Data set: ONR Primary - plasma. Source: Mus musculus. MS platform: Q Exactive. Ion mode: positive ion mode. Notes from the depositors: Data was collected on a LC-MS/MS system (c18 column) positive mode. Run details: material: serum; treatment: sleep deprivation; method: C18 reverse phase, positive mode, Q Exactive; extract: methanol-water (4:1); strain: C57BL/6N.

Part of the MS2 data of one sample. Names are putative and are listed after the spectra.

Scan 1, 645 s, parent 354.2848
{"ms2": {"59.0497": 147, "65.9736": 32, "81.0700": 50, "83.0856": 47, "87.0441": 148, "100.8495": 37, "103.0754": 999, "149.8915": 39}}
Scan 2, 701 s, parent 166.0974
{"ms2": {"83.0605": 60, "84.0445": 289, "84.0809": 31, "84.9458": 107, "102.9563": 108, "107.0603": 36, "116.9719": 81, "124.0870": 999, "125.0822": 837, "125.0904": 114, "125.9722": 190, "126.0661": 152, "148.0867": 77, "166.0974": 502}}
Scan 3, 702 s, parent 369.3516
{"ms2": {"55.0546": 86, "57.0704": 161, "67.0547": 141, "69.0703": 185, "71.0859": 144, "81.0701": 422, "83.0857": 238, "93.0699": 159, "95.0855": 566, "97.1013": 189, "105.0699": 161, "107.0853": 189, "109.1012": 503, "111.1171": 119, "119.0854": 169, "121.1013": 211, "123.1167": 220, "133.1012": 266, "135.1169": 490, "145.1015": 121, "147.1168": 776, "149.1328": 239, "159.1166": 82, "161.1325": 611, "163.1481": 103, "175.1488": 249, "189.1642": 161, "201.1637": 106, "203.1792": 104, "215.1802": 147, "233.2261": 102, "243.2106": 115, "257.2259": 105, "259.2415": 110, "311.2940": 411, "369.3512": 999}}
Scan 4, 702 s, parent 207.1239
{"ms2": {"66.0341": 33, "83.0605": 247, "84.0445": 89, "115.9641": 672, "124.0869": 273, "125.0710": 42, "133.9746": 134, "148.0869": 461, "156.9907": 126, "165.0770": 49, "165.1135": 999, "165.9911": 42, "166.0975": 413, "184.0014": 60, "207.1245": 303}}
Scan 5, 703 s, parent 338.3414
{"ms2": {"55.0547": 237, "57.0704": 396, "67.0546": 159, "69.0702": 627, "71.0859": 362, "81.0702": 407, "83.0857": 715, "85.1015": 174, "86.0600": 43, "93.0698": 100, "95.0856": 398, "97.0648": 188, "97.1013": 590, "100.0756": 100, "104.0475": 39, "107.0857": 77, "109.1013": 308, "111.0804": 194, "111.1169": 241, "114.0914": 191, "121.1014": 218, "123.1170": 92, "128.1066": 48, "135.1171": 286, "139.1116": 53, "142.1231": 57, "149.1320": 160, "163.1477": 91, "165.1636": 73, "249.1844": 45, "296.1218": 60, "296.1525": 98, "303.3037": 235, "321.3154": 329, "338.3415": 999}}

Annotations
1 (354.2848): Fragments: 103.0754 C5H11O2+, 87.0441 C4H7O2+, 59.0497 C3H7O+. C17H40NO6+; most likely C17H36O6 as [M+NH4]+. No structure assigned. Class: Organooxygen compounds. Estimated probability 0.92.
Candidates for C17H36O6 [M+NH4]+, with the chance of each: CCCCOCCOCCOCOCCOCCOCCCC (0.42); not listed (0.58)
2 (166.0974): Main product ions: 148.0867 C8H10N3+, 126.0661 C5H8N3O+, 124.0870 C6H10N3+, 84.0445 C4H6NO+. C8H12N3O+; most likely C8H11N3O as [M+H]+. No structure assigned. Estimated probability 0.92.
Candidates for C8H11N3O [M+H]+, with the chance of each: 1-(4,6-dimethyl-1,3,5-triazin-2-yl)propan-2-one, CC(=O)Cc1nc(C)nc(C)n1 (0.06); N-(4,6-dimethylpyrimidin-2-yl)acetamide, CC(=O)Nc1nc(C)cc(C)n1 (0.04); not listed (0.90)
3 (369.3516): Fragment formulas: 161.1325 C12H17+, 147.1168 C11H15+, 95.0855 C7H11+. The ion is C27H45+. Class: Steroids and steroid derivatives. Estimated probability 1.00.
4 (207.1239): The ion is C10H15N4O+.
5 (338.3414): Assigned ions: 83.0857 C6H11+, 69.0702 C5H9+. C22H43NO, seen as [M+H]+: FA 22:1 amide. Compound class: fatty acid amide.
